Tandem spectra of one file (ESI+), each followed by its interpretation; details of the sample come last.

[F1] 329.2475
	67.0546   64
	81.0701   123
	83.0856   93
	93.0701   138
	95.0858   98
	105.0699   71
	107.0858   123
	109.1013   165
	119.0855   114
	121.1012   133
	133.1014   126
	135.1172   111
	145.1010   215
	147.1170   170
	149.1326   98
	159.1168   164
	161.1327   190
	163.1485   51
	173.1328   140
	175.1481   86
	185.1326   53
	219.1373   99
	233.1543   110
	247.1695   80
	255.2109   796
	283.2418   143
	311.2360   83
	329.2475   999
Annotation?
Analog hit: Androsterone | CC12CCC3C(CCC4CC(O)CCC43C)C1CCC2=O | [M+H-H2O]+ | delta +56.0262 | +C3H4O. That gives C22H33O2+. The formula is firmer than the structure. Observed at 4.2 min.
Peak assignments: 329.2475 precursor; 255.2109 C19H27+; 233.1543 C15H21O2+; 219.1373 C14H19O2+; 185.1326 C14H17+; 175.1481 C13H19+; 173.1328 C13H17+; 163.1485 C12H19+; 161.1327 C12H17+; 159.1168 C12H15+; 149.1326 C11H17+; 145.1010 C11H13+; 119.0855 C9H11+; 109.1013 C8H13+; 107.0858 C8H11+; 105.0699 C8H9+; 95.0858 C7H11+; 93.0701 C7H9+; 83.0856 C6H11+; 81.0701 C6H9+; 67.0546 C5H7+

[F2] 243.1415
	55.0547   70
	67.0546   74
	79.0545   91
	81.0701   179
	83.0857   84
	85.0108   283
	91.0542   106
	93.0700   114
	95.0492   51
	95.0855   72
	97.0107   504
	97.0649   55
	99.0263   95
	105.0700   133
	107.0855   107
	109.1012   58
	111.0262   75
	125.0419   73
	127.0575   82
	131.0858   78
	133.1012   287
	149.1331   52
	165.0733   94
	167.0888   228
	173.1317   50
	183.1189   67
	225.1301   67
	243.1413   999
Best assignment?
Tentative composition C13H23O2S+. Observed at 4.2 min.
Peak assignments: 243.1413 precursor; 225.1301 C13H21OS+; 173.1317 C13H17+; 167.0888 C10H15S+; 165.0733 C10H13S+; 149.1331 C11H17+; 131.0858 C10H11+; 127.0575 C7H11S+; 125.0419 C7H9S+; 111.0262 C6H7S+; 109.1012 C8H13+; 107.0855 C8H11+; 105.0700 C8H9+; 99.0263 C5H7S+; 97.0649 C6H9O+; 97.0107 C5H5S+; 95.0855 C7H11+; 95.0492 C6H7O+; 93.0700 C7H9+; 91.0542 C7H7+; 85.0108 C4H5S+; 83.0857 C6H11+; 81.0701 C6H9+; 79.0545 C6H7+; 67.0546 C5H7+; 55.0547 C4H7+

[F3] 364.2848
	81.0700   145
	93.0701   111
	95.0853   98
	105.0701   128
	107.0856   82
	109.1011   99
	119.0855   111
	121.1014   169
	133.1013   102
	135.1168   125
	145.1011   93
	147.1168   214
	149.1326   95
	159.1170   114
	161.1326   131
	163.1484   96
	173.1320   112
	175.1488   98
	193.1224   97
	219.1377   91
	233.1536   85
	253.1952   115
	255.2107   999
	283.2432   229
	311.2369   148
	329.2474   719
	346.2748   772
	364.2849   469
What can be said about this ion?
Composition C22H38NO3+; not identified further. Likely class: Steroids and steroid derivatives. Observed at 4.2 min.
Peak assignments: 364.2849 precursor; 346.2748 C22H36NO2+; 329.2474 C22H33O2+; 311.2369 C22H31O+; 255.2107 C19H27+; 253.1952 C19H25+; 233.1536 C15H21O2+; 219.1377 C14H19O2+; 193.1224 C12H17O2+; 175.1488 C13H19+; 173.1320 C13H17+; 163.1484 C12H19+; 161.1326 C12H17+; 159.1170 C12H15+; 149.1326 C11H17+; 145.1011 C11H13+; 119.0855 C9H11+; 109.1011 C8H13+; 107.0856 C8H11+; 105.0701 C8H9+; 95.0853 C7H11+; 93.0701 C7H9+; 81.0700 C6H9+

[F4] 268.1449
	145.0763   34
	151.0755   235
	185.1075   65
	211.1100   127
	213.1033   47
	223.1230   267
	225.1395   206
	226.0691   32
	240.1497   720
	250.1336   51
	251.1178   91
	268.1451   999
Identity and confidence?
Composition C16H18N3O+; not identified further. Observed at 4.2 min.
Peak assignments: 268.1451 precursor; 251.1178 C16H15N2O+; 250.1336 C16H16N3+; 240.1497 C15H18N3+; 225.1395 C15H17N2+; 223.1230 C15H15N2+; 213.1033 C13H13N2O+; 211.1100 C13H13N3+•; 185.1075 C12H13N2+; 145.0763 C9H9N2+

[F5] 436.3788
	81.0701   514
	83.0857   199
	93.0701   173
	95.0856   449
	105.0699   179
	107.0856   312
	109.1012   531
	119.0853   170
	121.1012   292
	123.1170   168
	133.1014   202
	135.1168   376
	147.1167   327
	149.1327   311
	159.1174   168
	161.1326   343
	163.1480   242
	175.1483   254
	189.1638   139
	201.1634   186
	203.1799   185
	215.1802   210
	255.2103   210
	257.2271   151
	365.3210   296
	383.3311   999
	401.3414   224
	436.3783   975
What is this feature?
Composition C27H50NO3+; not identified further. Likely class: Steroids and steroid derivatives. Observed at 4.2 min.
Peak assignments: 436.3783 precursor; 401.3414 C27H45O2+; 383.3311 C27H43O+; 365.3210 C27H41+; 215.1802 C16H23+; 203.1799 C15H23+; 201.1634 C15H21+; 189.1638 C14H21+; 175.1483 C13H19+; 163.1480 C12H19+; 161.1326 C12H17+; 159.1174 C12H15+; 149.1327 C11H17+; 123.1170 C9H15+; 119.0853 C9H11+; 109.1012 C8H13+; 107.0856 C8H11+; 105.0699 C8H9+; 95.0856 C7H11+; 93.0701 C7H9+; 83.0857 C6H11+; 81.0701 C6H9+

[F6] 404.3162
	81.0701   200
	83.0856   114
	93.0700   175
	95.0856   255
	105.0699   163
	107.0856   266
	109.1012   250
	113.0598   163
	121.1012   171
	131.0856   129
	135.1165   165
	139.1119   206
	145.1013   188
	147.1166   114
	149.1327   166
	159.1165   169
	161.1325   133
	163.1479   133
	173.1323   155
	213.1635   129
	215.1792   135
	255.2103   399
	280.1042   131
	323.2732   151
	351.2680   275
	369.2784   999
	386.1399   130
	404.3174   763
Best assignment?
Composition C25H42NO3+; not identified further. Observed at 4.2 min.
Peak assignments: 404.3174 precursor; 369.2784 C25H37O2+; 351.2680 C25H35O+; 323.2732 C24H35+; 255.2103 C19H27+; 215.1792 C16H23+; 213.1635 C16H21+; 173.1323 C13H17+; 163.1479 C12H19+; 161.1325 C12H17+; 159.1165 C12H15+; 149.1327 C11H17+; 145.1013 C11H13+; 139.1119 C9H15O+; 131.0856 C10H11+; 113.0598 C6H9O2+; 109.1012 C8H13+; 107.0856 C8H11+; 105.0699 C8H9+; 95.0856 C7H11+; 93.0700 C7H9+; 83.0856 C6H11+; 81.0701 C6H9+

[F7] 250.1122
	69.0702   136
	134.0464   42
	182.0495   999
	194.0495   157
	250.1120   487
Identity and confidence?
Composition C11H16N5S+; not identified further. Observed at 4.2 min.
Peak assignments: 250.1120 precursor; 194.0495 C7H8N5S+; 182.0495 C6H8N5S+; 134.0464 C5H4N5+; 69.0702 C5H9+

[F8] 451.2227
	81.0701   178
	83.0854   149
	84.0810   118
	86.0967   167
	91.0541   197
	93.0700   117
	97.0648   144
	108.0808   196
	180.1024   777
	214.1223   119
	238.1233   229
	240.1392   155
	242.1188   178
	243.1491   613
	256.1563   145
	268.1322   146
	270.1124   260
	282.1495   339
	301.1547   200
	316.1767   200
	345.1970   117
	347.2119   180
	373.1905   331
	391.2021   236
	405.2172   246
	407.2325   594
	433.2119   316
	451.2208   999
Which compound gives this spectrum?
Composition C26H31N2O5+; not identified further. Observed at 4.2 min.
Peak assignments: 451.2208 precursor; 433.2119 C26H29N2O4+; 407.2325 C25H31N2O3+; 405.2172 C25H29N2O3+; 391.2021 C24H27N2O3+; 373.1905 C24H25N2O2+; 347.2119 C23H27N2O+; 345.1970 C23H25N2O+; 301.1547 C17H21N2O3+; 282.1495 C18H20NO2+; 270.1124 C16H16NO3+; 256.1563 C16H20N2O+•; 243.1491 C15H19N2O+; 240.1392 C16H18NO+; 238.1233 C16H16NO+; 214.1223 C14H16NO+; 180.1024 C10H14NO2+; 108.0808 C7H10N+; 97.0648 C6H9O+; 93.0700 C7H9+; 91.0541 C7H7+; 86.0967 C5H12N+; 84.0810 C5H10N+; 83.0854 C6H11+; 81.0701 C6H9+

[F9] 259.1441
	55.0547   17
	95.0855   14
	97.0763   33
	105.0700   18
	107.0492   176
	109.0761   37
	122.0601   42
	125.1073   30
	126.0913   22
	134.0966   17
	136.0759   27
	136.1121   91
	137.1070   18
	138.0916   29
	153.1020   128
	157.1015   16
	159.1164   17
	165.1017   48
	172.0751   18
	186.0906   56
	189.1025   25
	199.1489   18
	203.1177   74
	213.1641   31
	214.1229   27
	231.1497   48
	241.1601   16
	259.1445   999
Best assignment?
C15H19N2O2+; most likely C15H18N2O2 as [M+H]+. No structure assigned. Observed at 4.3 min.
Peak assignments: 259.1445 precursor; 231.1497 C14H19N2O+; 214.1229 C14H16NO+; 203.1177 C12H15N2O+; 189.1025 C11H13N2O+; 186.0906 C12H12NO+; 172.0751 C11H10NO+; 165.1017 C9H13N2O+; 159.1164 C12H15+; 157.1015 C12H13+; 153.1020 C8H13N2O+; 138.0916 C8H12NO+; 137.1070 C8H13N2+; 136.1121 C9H14N+; 136.0759 C8H10NO+; 134.0966 C9H12N+; 126.0913 C7H12NO+; 125.1073 C7H13N2+; 122.0601 C7H8NO+; 109.0761 C6H9N2+; 107.0492 C7H7O+; 105.0700 C8H9+; 97.0763 C5H9N2+; 95.0855 C7H11+; 55.0547 C4H7+

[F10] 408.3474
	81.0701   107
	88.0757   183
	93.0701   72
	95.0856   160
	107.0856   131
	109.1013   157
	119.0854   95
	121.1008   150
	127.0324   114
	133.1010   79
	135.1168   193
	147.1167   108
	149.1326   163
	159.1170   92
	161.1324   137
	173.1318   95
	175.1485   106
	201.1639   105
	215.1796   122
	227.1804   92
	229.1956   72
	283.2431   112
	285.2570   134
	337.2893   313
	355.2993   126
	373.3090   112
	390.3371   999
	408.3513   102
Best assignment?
Composition C25H46NO3+; not identified further. Likely class: Steroids and steroid derivatives. Observed at 4.3 min.
Peak assignments: 408.3513 precursor; 390.3371 C25H44NO2+; 355.2993 C25H39O+; 337.2893 C25H37+; 215.1796 C16H23+; 201.1639 C15H21+; 175.1485 C13H19+; 173.1318 C13H17+; 161.1324 C12H17+; 159.1170 C12H15+; 149.1326 C11H17+; 119.0854 C9H11+; 109.1013 C8H13+; 107.0856 C8H11+; 95.0856 C7H11+; 93.0701 C7H9+; 81.0701 C6H9+

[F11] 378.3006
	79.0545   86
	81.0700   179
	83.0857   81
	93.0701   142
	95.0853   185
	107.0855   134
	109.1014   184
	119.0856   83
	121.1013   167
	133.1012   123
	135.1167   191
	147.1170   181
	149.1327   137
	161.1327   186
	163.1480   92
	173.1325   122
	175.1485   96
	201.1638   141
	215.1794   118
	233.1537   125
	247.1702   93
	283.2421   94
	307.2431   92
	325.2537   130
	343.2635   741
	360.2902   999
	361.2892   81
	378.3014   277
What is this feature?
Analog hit: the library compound | CC(CCC(=O)O)C1CCC2C3C(O)CC4CC(NN)CCC4(C)C3CCC12C | [M+H]+ | delta -29.0265 | -CH3N. Ion C23H40NO3+, neutral C23H39NO3. The formula is firmer than the structure. Observed at 4.3 min.
Peak assignments: 378.3014 precursor; 360.2902 C23H38NO2+; 343.2635 C23H35O2+; 247.1702 C16H23O2+; 215.1794 C16H23+; 201.1638 C15H21+; 175.1485 C13H19+; 173.1325 C13H17+; 163.1480 C12H19+; 161.1327 C12H17+; 149.1327 C11H17+; 119.0856 C9H11+; 109.1014 C8H13+; 107.0855 C8H11+; 95.0853 C7H11+; 93.0701 C7H9+; 83.0857 C6H11+; 81.0700 C6H9+; 79.0545 C6H7+

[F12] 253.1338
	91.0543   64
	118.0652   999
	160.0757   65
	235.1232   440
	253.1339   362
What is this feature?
C16H17N2O+; most likely C16H16N2O as [M+H]+. No structure assigned. Observed at 4.3 min.
Peak assignments: 253.1339 precursor; 235.1232 C16H15N2+; 160.0757 C10H10NO+; 118.0652 C8H8N+; 91.0543 C7H7+

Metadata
Source given for the study: environmental samples
Acquired on: Q Exactive
Method: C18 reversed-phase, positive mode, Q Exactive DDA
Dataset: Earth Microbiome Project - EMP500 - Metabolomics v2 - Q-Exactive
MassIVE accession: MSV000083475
